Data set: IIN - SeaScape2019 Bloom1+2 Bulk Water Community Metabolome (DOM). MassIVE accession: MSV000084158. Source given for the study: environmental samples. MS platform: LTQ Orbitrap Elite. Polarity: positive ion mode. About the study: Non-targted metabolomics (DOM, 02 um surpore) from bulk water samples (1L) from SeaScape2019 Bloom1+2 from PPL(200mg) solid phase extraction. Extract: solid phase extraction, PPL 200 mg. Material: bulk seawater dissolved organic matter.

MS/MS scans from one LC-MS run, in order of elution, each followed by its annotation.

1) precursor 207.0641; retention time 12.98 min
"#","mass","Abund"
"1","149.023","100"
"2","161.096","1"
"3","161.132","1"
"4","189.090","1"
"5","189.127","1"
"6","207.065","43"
The ion is C11H11O4+.

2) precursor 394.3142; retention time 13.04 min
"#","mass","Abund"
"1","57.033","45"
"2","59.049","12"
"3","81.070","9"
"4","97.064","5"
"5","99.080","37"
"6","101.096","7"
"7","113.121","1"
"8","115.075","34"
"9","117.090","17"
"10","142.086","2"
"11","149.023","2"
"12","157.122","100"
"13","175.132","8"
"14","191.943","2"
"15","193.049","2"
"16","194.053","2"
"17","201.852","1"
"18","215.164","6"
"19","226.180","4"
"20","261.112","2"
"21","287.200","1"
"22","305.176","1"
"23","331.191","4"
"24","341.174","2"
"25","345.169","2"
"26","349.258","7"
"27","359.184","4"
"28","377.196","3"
Ion C20H44NO6+, likely [M+NH4]+ of C20H40O6; structure open. Likely class: Organooxygen compounds.
Chance of each structure for C20H40O6 [M+NH4]+: C=CCOCC(C)OCC(C)OCC(C)OCC(C)OCC(C)OCC (in silico) (0.08) | C=CCOC(C)COC(C)COC(C)COC(C)COC(C)COCC (in silico) (0.04) | other (0.88)

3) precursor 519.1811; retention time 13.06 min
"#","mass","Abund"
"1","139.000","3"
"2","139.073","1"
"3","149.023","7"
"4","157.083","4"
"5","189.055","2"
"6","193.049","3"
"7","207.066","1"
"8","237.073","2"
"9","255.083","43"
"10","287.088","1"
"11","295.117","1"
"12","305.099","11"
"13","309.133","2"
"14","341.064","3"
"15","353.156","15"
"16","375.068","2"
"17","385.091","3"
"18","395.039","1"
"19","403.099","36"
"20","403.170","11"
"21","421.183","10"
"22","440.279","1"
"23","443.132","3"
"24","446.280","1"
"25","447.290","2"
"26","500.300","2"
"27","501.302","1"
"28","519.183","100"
Ion C24H32NaO11+, likely [M+Na]+ of C24H32O11; structure open. Likely class: Carboxylic acids and derivatives.
